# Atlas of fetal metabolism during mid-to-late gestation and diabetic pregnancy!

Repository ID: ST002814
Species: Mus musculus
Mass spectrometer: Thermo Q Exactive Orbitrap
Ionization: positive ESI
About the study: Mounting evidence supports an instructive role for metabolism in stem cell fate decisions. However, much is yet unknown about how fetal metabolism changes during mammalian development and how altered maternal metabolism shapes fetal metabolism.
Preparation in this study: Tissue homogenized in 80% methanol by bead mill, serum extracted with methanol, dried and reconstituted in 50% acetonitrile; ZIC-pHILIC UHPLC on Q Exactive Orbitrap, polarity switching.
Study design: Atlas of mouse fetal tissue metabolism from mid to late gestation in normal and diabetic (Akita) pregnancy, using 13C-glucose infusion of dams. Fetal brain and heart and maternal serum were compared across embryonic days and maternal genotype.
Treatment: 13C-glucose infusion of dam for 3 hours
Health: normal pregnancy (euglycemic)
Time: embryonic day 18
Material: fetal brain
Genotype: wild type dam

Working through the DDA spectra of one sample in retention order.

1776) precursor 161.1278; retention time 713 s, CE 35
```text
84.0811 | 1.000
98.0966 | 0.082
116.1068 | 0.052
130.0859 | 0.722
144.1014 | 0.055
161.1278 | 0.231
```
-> N-Methyllysine, C7H16N2O2, [M+H]+, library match (level 2). SMILES C(CCNC)CC(N)C(=O)O. Class: Carboxylic acids and derivatives.
Annotated peaks: 84.0811: C5H10N+ loss of C2H7NO2; 98.0966: C6H12N+ loss of CH5NO2; 116.1068: C6H14NO+ loss of CH3NO; 130.0859: C6H12NO2+ loss of CH5N; 144.1014: C7H14NO2+ loss of NH3; 161.1278: C7H17N2O2+ (precursor)

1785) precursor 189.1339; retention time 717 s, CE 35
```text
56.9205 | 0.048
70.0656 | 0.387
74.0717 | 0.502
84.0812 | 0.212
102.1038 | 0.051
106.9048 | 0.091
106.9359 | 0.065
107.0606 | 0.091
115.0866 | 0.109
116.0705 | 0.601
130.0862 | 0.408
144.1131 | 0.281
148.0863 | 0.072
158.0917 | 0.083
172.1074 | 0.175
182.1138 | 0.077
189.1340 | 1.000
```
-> Tentative: Targinine (C7H16N4O2, [M+H]+), CNC(=N)NCCCC(N)C(=O)O, or a close isomer. Compound class: Organic acids and derivatives > Carboxylic acids and derivatives.
Annotated peaks: 70.0656: C4H8N+; 115.0866: C5H11N2O+ loss of C2H6N2O; 116.0705: C5H10NO2+ loss of C2H7N3; 144.1131: C6H14N3O+ loss of CH3NO; 158.0917: C6H12N3O2+ loss of CH5N; 172.1074: C7H14N3O2+ loss of NH3; 189.1340: C7H17N4O2+ (precursor)

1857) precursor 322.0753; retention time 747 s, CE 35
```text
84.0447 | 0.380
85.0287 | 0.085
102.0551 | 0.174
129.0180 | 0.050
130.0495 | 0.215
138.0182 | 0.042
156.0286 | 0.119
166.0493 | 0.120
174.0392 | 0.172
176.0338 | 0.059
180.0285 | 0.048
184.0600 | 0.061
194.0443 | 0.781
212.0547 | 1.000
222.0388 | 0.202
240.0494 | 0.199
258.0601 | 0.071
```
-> Ion C11H16NO10+, likely [M+H]+ of C11H15NO10; structure open. Likely class: Carboxylic acids and derivatives.
Annotated peaks: 84.0447: C4H6NO+; 85.0287: C4H5O2+; 102.0551: C4H8NO2+; 129.0180: C5H5O4+; 130.0495: C5H8NO3+; 138.0182: C6H4NO3+; 156.0286: C6H6NO4+; 166.0493: C8H8NO3+; 174.0392: C6H8NO5+; 176.0338: C9H6NO3+; 180.0285: C8H6NO4+; 184.0600: C8H10NO4+; 194.0443: C9H8NO4+; 212.0547: C9H10NO5+; 222.0388: C10H8NO5+; 240.0494: C10H10NO6+ loss of CH6O4; 258.0601: C10H12NO7+ loss of CH2O2 + H2O
Chance of each structure for C11H15NO10 [M+H]+: O=C(O)CCC(NC(=O)CC(O)(CC(=O)O)C(=O)O)C(=O)O 0.30; O=C(O)CCC(NC(=O)C(O)(CC(=O)O)CC(=O)O)C(=O)O 0.23; NC(CCC(=O)O)C(=O)OC(CC(=O)O)(CC(=O)O)C(=O)O 0.05; none of these 0.42

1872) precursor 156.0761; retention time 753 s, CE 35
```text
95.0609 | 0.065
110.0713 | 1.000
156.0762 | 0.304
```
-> Ion C6H10N3O2+, likely [M+H]+ of C6H9N3O2; structure open. Likely class: Carboxylic acids and derivatives.
Annotated peaks: 95.0609: C5H7N2+ loss of CH3NO2; 110.0713: C5H8N3+ loss of CH2O2; 156.0762: C6H10N3O2+ (precursor)
Chance of each structure for C6H9N3O2 [M+H]+: histidine, NC(Cc1c[nH]cn1)C(=O)O 0.48; Cc1ncc(N)n1CC(=O)O (in silico) 0.03; none of these 0.49

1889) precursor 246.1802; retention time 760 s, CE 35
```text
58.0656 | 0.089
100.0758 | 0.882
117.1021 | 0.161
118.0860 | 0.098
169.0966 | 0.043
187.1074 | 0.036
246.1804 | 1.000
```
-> Ion C11H24N3O3+, likely [M]+ of C11H24N3O3; structure open. Likely class: Carboxylic acids and derivatives.
Annotated peaks: 58.0656: C3H8N+; 100.0758: C5H10NO+; 117.1021: C5H13N2O+; 118.0860: C5H12NO2+; 169.0966: C8H13N2O2+ loss of C3H11NO; 187.1074: C8H15N2O3+ loss of C3H9N; 246.1804: C11H24N3O3+ (precursor)
Chance of each structure for C11H24N3O3 [M]+: C[N+](C)(C)CC(=O)NCCCCC(N)C(=O)O 0.22; C[N+](C)(C)CC(=O)NC(CCCCN)C(=O)O (in silico) 0.12; none of these 0.66

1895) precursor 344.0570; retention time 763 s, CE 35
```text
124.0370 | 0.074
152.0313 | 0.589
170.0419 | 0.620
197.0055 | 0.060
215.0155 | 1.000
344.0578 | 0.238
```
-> Ion C11H15NNaO10+, likely [M+Na]+ of C11H15NO10; structure open. Likely class: Carboxylic acids and derivatives.
Annotated peaks: 124.0370: C4H7NNaO2+; 152.0313: C5H7NNaO3+; 170.0419: C5H9NNaO4+; 197.0055: C6H6NaO6+; 215.0155: C6H8NaO7+; 344.0578: C11H15NNaO10+ (precursor)
Chance of each structure for C11H15NO10 [M+Na]+: O=C(O)CCC(NC(=O)CC(O)(CC(=O)O)C(=O)O)C(=O)O 0.16; O=C(O)CCC(NC(=O)C(O)(CC(=O)O)CC(=O)O)C(=O)O 0.05; NC(CCC(=O)OC(CC(=O)O)(CC(=O)O)C(=O)O)C(=O)O 0.05; NC(CCC(=O)O)C(=O)OC(CC(=O)O)(CC(=O)O)C(=O)O 0.04; none of these 0.70

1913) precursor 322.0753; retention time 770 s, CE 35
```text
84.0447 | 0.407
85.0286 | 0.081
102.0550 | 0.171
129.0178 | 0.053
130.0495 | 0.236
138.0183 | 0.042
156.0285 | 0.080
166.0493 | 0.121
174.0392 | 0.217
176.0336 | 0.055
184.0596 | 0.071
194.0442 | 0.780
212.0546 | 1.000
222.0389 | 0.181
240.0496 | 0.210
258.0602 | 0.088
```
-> Ion C11H16NO10+, likely [M+H]+ of C11H15NO10; structure open. Likely class: Carboxylic acids and derivatives.
Annotated peaks: 84.0447: C4H6NO+; 85.0286: C4H5O2+; 102.0550: C4H8NO2+; 129.0178: C5H5O4+; 130.0495: C5H8NO3+; 138.0183: C6H4NO3+; 156.0285: C6H6NO4+; 166.0493: C8H8NO3+; 174.0392: C6H8NO5+; 176.0336: C9H6NO3+; 184.0596: C8H10NO4+; 194.0442: C9H8NO4+; 212.0546: C9H10NO5+; 222.0389: C10H8NO5+; 240.0496: C10H10NO6+ loss of CH6O4; 258.0602: C10H12NO7+ loss of CH2O2 + H2O
Chance of each structure for C11H15NO10 [M+H]+: O=C(O)CCC(NC(=O)CC(O)(CC(=O)O)C(=O)O)C(=O)O 0.30; O=C(O)CCC(NC(=O)C(O)(CC(=O)O)CC(=O)O)C(=O)O 0.23; NC(CCC(=O)O)C(=O)OC(CC(=O)O)(CC(=O)O)C(=O)O 0.05; none of these 0.42

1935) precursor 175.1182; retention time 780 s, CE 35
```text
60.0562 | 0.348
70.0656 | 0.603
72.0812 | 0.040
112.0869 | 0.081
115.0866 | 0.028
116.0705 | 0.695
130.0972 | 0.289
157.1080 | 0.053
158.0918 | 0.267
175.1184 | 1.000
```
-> [M+H]+, C6H14N4O2, N=C(N)NCCCC(N)C(=O)O, Arginine [level 2]. Compound class: Carboxylic acids and derivatives.
Annotated peaks: 70.0656: C4H8N+; 72.0812: C4H10N+; 112.0869: C5H10N3+ loss of CH5NO2; 115.0866: C5H11N2O+ loss of CH4N2O; 116.0705: C5H10NO2+ (*CCCC(N)C(=O)O); 130.0972: C5H12N3O+ loss of CH3NO; 157.1080: C6H13N4O+ loss of H2O; 158.0918: C6H12N3O2+ loss of NH3; 175.1184: C6H15N4O2+ (precursor)

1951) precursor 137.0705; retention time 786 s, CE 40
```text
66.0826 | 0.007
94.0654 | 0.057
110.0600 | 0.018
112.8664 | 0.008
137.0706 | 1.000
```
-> The ion is C7H9N2O+.
Annotated peaks: 94.0654: C6H8N+ loss of HNCO; 110.0600: C6H8NO+ loss of HCN; 137.0706: C7H9N2O+ (precursor)

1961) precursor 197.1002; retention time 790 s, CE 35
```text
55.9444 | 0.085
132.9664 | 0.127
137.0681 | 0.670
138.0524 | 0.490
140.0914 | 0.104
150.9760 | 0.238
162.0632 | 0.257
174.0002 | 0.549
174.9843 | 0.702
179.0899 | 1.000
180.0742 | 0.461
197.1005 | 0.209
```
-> C6H14N4O2, seen as [M+Na]+; assigned to Arginine, NC(N)=NCCCC(N)C(=O)O. Likely class: Carboxylic acids and derivatives.
Annotated peaks: 137.0681: C5H10N2NaO+ loss of CH4N2O; 138.0524: C5H9NNaO2+ loss of CH5N3; 179.0899: C6H12N4NaO+ loss of H2O; 180.0742: C6H11N3NaO2+ loss of NH3; 197.1005: C6H14N4NaO2+ (precursor)
Chance of each structure for C6H14N4O2 [M+Na]+: Arginine, NC(N)=NCCCC(N)C(=O)O 0.90; none of these 0.10

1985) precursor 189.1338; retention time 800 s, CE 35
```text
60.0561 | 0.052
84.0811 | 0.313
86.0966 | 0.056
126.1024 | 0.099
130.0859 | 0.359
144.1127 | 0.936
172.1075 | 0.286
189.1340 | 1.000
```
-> Putatively Homoarginine (C7H16N4O2, [M+H]+): N=C(N)NCCCCC(N)C(=O)O. Class: Carboxylic acids and derivatives.
Annotated peaks: 84.0811: C5H10N+; 86.0966: C5H12N+; 126.1024: C6H12N3+ loss of CH5NO2; 130.0859: C6H12NO2+ (*CCCCC(N)C(=O)O); 144.1127: C6H14N3O+ loss of CH3NO; 172.1075: C7H14N3O2+ loss of NH3; 189.1340: C7H17N4O2+ (precursor)

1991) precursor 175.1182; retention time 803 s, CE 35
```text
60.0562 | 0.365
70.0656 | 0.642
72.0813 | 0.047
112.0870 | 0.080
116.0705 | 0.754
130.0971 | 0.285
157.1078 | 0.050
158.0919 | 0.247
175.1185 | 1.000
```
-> [M+H]+ of Arginine (C6H14N4O2); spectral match. C(CCNC(=N)N)C(N)C(=O)O. Class: Organic acids and derivatives / Carboxylic acids and derivatives.
Annotated peaks: 70.0656: C4H8N+; 72.0813: C4H10N+; 112.0870: C5H10N3+ loss of CH5NO2; 116.0705: C5H10NO2+ (*CCCC(N)C(=O)O); 130.0971: C5H12N3O+ loss of CH3NO; 157.1078: C6H13N4O+ loss of H2O; 158.0919: C6H12N3O2+ loss of NH3; 175.1185: C6H15N4O2+ (precursor)

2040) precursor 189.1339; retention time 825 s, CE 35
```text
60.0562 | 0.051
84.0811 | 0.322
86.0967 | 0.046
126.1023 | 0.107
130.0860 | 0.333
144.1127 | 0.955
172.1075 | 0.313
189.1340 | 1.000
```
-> Level 2: Homoarginine | C7H16N4O2 | [M+H]+ | N=C(N)NCCCCC(N)C(=O)O. Class: Organic acids and derivatives > Carboxylic acids and derivatives.
Annotated peaks: 84.0811: C5H10N+; 86.0967: C5H12N+; 126.1023: C6H12N3+ loss of CH5NO2; 130.0860: C6H12NO2+ (*CCCCC(N)C(=O)O); 144.1127: C6H14N3O+ loss of CH3NO; 172.1075: C7H14N3O2+ loss of NH3; 189.1340: C7H17N4O2+ (precursor)

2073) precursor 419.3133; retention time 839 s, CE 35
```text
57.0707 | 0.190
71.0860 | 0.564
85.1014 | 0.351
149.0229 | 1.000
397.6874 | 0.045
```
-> Level 4: C26H43O4+.
Annotated peaks: 57.0707: C4H9+; 71.0860: C5H11+; 85.1014: C6H13+; 149.0229: C8H5O3+

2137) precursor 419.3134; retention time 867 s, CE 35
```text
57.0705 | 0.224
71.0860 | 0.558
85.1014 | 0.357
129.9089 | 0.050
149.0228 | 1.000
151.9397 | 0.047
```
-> Precursor ion composition C26H43O4+; no structure assigned.
Annotated peaks: 57.0705: C4H9+; 71.0860: C5H11+; 85.1014: C6H13+; 149.0228: C8H5O3+

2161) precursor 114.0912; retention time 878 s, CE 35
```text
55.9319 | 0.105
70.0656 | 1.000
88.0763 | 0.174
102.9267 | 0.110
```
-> The ion is C6H12NO+.
Annotated peaks: 70.0656: C4H8N+ loss of C2H4O; 88.0763: C4H10NO+ loss of C2H2
Chance of each structure for C6H11NO [M+H]+: 2,4,5-trimethyl-2,5-dihydro-1,3-oxazole, CC1=NC(C)OC1C 0.14; none of these 0.86

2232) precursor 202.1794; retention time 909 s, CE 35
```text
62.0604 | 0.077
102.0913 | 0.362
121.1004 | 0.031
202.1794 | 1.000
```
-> The ion is C11H24NO2+.
Annotated peaks: 62.0604: C2H8NO+; 102.0913: C5H12NO+; 121.1004: C9H13+ loss of C2H11NO2; 202.1794: C11H24NO2+ (precursor)
Chance of each structure for C11H23NO2 [M+H]+: 4-Hydroxy-1-(2-hydroxyethyl)-2,2,6,6-tetramethylpiperidine, CC1(C)CC(O)CC(C)(C)N1CCO 0.28; none of these 0.72

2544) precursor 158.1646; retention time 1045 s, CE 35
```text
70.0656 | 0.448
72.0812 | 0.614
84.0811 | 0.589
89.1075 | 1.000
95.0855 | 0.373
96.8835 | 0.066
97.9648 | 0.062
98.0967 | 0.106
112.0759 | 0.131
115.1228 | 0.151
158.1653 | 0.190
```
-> Ion C8H20N3+, likely [M+H]+ of C8H19N3; structure open. Likely class: Organonitrogen compounds.
Annotated peaks: 70.0656: C4H8N+ loss of C4H12N2; 72.0812: C4H10N+ loss of C4H10N2; 84.0811: C5H10N+ loss of C3H10N2; 89.1075: C4H13N2+ loss of C4H7N; 98.0967: C6H12N+ loss of C2H8N2; 115.1228: C6H15N2+ loss of C2H5N; 158.1653: C8H20N3+ (precursor)
Chance of each structure for C8H19N3 [M+H]+: NCC=CCNCCCCN (in silico) 0.15; CNCCCNCC=CCN (in silico) 0.03; none of these 0.82

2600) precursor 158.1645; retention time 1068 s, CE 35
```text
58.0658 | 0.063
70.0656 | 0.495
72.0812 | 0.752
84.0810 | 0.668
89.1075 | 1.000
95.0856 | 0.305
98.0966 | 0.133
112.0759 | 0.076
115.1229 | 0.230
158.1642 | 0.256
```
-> Ion C8H20N3+, likely [M+H]+ of C8H19N3; structure open. Likely class: Organonitrogen compounds.
Annotated peaks: 58.0658: C3H8N+; 70.0656: C4H8N+ loss of C4H12N2; 72.0812: C4H10N+ loss of C4H10N2; 84.0810: C5H10N+ loss of C3H10N2; 89.1075: C4H13N2+ loss of C4H7N; 98.0966: C6H12N+ loss of C2H8N2; 115.1229: C6H15N2+ loss of C2H5N; 158.1642: C8H20N3+ (precursor)
Chance of each structure for C8H19N3 [M+H]+: NCC=CCNCCCCN (in silico) 0.15; CNCCCNCC=CCN (in silico) 0.03; none of these 0.82

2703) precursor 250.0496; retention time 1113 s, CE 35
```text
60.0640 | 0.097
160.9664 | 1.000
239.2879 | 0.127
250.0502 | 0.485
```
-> The ion is C7H17KNO4S+. This ion alone may not settle the call.
Annotated peaks: 160.9664: C3H6KO3S+ loss of C4H11NO; 250.0502: C7H17KNO4S+ (precursor)

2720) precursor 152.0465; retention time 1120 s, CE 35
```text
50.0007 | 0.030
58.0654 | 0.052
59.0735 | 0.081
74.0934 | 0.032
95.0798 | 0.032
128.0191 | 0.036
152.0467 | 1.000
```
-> The ion is C6H11KNO+. This ion alone may not settle the call.
Annotated peaks: 58.0654: C3H8N+ loss of C3H3KO; 152.0467: C6H11KNO+ (precursor)

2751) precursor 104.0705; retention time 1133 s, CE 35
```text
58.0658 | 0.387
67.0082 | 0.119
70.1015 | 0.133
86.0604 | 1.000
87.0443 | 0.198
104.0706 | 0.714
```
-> The ion is C4H10NO2+.
Annotated peaks: 58.0658: C3H8N+ loss of CH2O2; 86.0604: C4H8NO+ loss of H2O; 87.0443: C4H7O2+ loss of NH3; 104.0706: C4H10NO2+ (precursor)

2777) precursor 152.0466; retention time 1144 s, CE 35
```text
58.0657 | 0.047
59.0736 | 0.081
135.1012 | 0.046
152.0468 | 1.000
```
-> The ion is C6H11KNO+. This ion alone may not settle the call.
Annotated peaks: 58.0657: C3H8N+ loss of C3H3KO; 152.0468: C6H11KNO+ (precursor)

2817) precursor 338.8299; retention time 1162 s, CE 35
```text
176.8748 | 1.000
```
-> Not annotated.

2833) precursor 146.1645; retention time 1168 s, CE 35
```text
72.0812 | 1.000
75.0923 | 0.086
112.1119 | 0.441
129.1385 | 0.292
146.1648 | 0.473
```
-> spermidine, NCCCCNCCCN or a close isomer (C7H19N3, [M+H]+). Likely class: Organonitrogen compounds.
Annotated peaks: 72.0812: C4H10N+ loss of C3H10N2; 75.0923: C3H11N2+ loss of C4H9N; 129.1385: C7H17N2+ loss of NH3; 146.1648: C7H20N3+ (precursor)
Chance of each structure for C7H19N3 [M+H]+: spermidine, NCCCCNCCCN 0.45; none of these 0.55

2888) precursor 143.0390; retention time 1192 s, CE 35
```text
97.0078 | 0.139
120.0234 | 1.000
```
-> Unknown.

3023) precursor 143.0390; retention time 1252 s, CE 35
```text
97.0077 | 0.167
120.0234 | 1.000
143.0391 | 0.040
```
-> No confident match or formula.

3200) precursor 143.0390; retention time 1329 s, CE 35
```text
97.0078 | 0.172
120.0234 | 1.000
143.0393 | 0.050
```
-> Unassigned.

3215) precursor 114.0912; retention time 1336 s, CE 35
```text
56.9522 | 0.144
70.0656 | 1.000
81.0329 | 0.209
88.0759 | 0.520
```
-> The ion is C6H12NO+.
Annotated peaks: 70.0656: C4H8N+ loss of C2H4O; 88.0759: C4H10NO+ loss of C2H2
Chance of each structure for C6H11NO [M+H]+: 2,4,5-trimethyl-2,5-dihydro-1,3-oxazole, CC1=NC(C)OC1C 0.16; none of these 0.84
